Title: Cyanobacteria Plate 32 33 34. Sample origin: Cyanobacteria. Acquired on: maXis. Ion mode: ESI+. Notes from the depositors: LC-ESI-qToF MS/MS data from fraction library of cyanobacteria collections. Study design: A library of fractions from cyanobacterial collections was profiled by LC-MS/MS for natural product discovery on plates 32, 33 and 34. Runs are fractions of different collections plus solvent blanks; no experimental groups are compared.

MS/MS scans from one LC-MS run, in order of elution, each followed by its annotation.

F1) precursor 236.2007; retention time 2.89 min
107.049	76	C7H7O+
108.053	8
128.144	5	C8H18N+
130.159	60	C8H20N+
131.163	6
236.201	100	precursor
Call: Likely formula C15H25NO ([M+H]+, ion C15H26NO+). (p = 0.99).
Ranked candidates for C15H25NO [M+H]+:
0.18 2-[(dibutylamino)methyl]phenol, CCCCN(CCCC)Cc1ccccc1O
0.07 2-[(octylamino)methyl]phenol, CCCCCCCCNCc1ccccc1O
0.04 4-[(octylamino)methyl]phenol, CCCCCCCCNCc1ccc(O)cc1
0.04 2-[[bis(2-methylpropyl)amino]methyl]phenol, CC(C)CN(Cc1ccccc1O)CC(C)C
0.03 2-[(2-ethylhexylamino)methyl]phenol, CCCCC(CC)CNCc1ccccc1O
0.64 not listed

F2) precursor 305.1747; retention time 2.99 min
109.065	21	C7H9O+
109.101	100	C8H13+
110.104	7
127.113	7
137.059	19	C8H9O2+
137.095	5	C9H13O+
151.075	17	C9H11O2+
153.089	6
207.137	10	C13H19O2+
233.118	8	C14H17O3+
261.991	5
271.169	8
289.180	24
305.174	14	precursor
Call: Composition C18H25O4+; not identified further. (p = 0.97)

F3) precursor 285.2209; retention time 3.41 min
105.070	29	C8H9+
119.085	20	C9H11+
131.084	21	C10H11+
141.070	20	C11H9+
145.101	25	C11H13+
157.100	24
159.115	28
171.116	24	C13H15+
197.131	24	C15H17+
211.149	25	C16H19+
253.083	23
267.211	90	C20H27+
268.217	22
285.221	100	precursor
Call: Composition C20H29O+; not identified further. (p = 1.00)

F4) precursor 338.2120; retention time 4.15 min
91.054	4	C7H7+
115.055	5	C9H7+
117.070	100	C9H9+
118.072	8
120.080	22	C8H10N+
128.049	6	C9H6N+
131.085	63	C10H11+
132.089	6
146.059	9	C9H8NO+
173.132	82	C13H17+
174.135	9
175.148	9	C13H19+
320.201	76	C22H26NO+
321.204	16
Call: Likely formula C22H27NO2 ([M+H]+, ion C22H28NO2+). Class: Benzene and substituted derivatives. (p = 0.90)

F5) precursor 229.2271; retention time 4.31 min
130.159	100	C8H20N+
131.163	12
133.100	5
156.137	20	C9H18NO+
157.142	5
173.013	4
229.226	74	precursor
Call: Likely formula C13H28N2O ([M+H]+, ion C13H29N2O+). (p = 1.00).
Ranked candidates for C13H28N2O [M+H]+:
0.14 1,1,3-tributylurea, CCCCNC(=O)N(CCCC)CCCC
0.86 not listed

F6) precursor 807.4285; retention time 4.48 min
300.202	5
321.181	20	C20H26NaO2+
322.184	7
323.161	22	C19H24NaO3+
337.177	8	C20H26NaO3+
353.208	14	C21H30NaO3+
355.191	5	C22H27O4+
381.202	27	C22H30NaO4+
382.207	5
383.181	12
413.230	12
415.209	100
416.213	32
807.425	6	precursor
Call: Composition C44H64NaO12+; not identified further. (p = 0.98)

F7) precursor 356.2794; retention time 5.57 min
121.063	16
135.114	10
143.079	7
161.134	9
165.093	17
183.101	12	C10H15O3+
209.116	8
213.122	10
227.128	100	C12H19O4+
228.132	7
231.132	10
271.128	9
299.204	15
341.181	9
Call: Composition C20H38NO4+; not identified further. (p = 0.93)

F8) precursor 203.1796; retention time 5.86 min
95.085	8	C7H11+
105.069	31	C8H9+
117.070	9	C9H9+
119.085	25	C9H11+
121.103	8
131.086	7	C10H11+
133.101	28	C10H13+
134.101	7
145.102	9	C11H13+
147.116	39	C11H15+
148.119	15
161.133	23	C12H17+
175.148	22	C13H19+
203.179	100	precursor
Call: Composition C15H23+; not identified further. (p = 1.00)

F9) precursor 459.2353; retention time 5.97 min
131.081	5
132.977	6	C3HO6+
183.998	13
255.948	8
257.194	5
257.951	11
311.198	20
339.192	30	C20H28NaO3+
341.194	7
371.220	7
381.200	6
399.213	100	C22H32NaO5+
400.219	27
459.232	16	precursor
Call: Likely formula C24H36O7 ([M+Na]+, ion C24H36NaO7+). Class: Prenol lipids. (p = 0.94)

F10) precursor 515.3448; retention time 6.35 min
276.193	9	C15H27NNaO2+
277.192	5
357.175	6
402.260	74	C22H37NNaO4+
402.337	4
403.265	20
515.344	100	precursor
Call: Composition C28H48N2NaO5+; not identified further. Class: Carboxylic acids and derivatives. Another ion of the same compound would help confirm this. (p = 0.95)

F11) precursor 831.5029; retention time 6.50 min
243.209	6
267.213	9
268.215	10
285.225	8
307.204	8
327.230	8
367.223	79	C22H32NaO3+
368.228	24
369.241	18
370.246	13	C22H35NaO3+•
427.245	100
428.247	21
429.258	23
431.745	6
Call: Composition C48H72NaO10+; not identified further. Class: Prenol lipids. (p = 0.99)

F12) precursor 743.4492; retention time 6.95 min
323.198	26	C20H28NaO2+
324.203	6
341.210	9
383.218	100	C22H32NaO4+
384.221	25
385.224	5
Call: Composition C44H64NaO8+; not identified further. (p = 0.96)

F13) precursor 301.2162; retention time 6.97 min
109.102	12	C8H13+
119.086	16	C9H11+
121.100	15	C9H13+
131.085	19	C10H11+
135.116	22	C10H15+
137.132	26	C10H17+
145.099	13
147.116	16	C11H15+
149.132	12	C11H17+
159.116	15	C12H15+
165.090	12	C10H13O2+
231.136	16	C15H19O2+
255.209	28	C19H27+
301.215	100	precursor
Call: Composition C20H29O2+; not identified further. (p = 1.00)

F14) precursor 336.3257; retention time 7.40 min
107.086	14	C8H11+
109.101	15	C8H13+
133.099	14
135.118	15	C10H15+
137.131	14
184.169	13	C11H22NO+
226.215	14	C14H28NO+
235.201	14
254.247	15	C16H32NO+
301.291	36	C22H37+
302.293	14
319.301	100	C22H39O+
320.306	27
336.325	84	precursor
Call: Ion formula probably C22H42NO+. (p = 0.80)

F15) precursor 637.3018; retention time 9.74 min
459.217	9
503.248	8	C34H33NO3+•
535.270	12	C33H35N4O3+
536.274	10
545.254	50	C34H33N4O3+
546.257	21
547.267	8
563.264	13	C34H35N4O4+
564.266	9
573.246	21	C35H33N4O4+
574.252	12
605.278	26	C36H37N4O5+
606.282	9
637.301	100	precursor
Call: Likely formula C37H40N4O6 ([M+H]+, ion C37H41N4O6+). Class: Tetrapyrroles and derivatives. (p = 0.94).
Ranked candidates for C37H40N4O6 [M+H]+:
0.33 C=Cc1c(C)c2cc3[nH]c(cc4nc(c(CC(=O)OC)c5nc(cc1[nH]2)C(C)=C5C(=O)OC)C(CCC(=O)OC)C4C)c(C)c3C=C
0.03 C=Cc1cc2cc3[nH]c(cc4nc(cc5nc(cc1[nH]2)C(C)=C5CCC(=O)OC)C(CCC(=O)OC)=C4C)c(C)c3CCC(=O)OC
0.64 not listed

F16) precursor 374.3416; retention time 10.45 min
93.061	10
107.054	5
108.081	63	C7H10N+
161.094	7
374.341	100	precursor
Call: Composition C25H44NO+; not identified further. Class: Benzene and substituted derivatives. (p = 0.98).
Ranked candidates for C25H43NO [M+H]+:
0.35 N-(4-methylphenyl)octadecanamide, CCCCCCCCCCCCCCCCCC(=O)Nc1ccc(C)cc1
0.04 N-methyl-N-phenyloctadecanamide, CCCCCCCCCCCCCCCCCC(=O)N(C)c1ccccc1
0.61 not listed
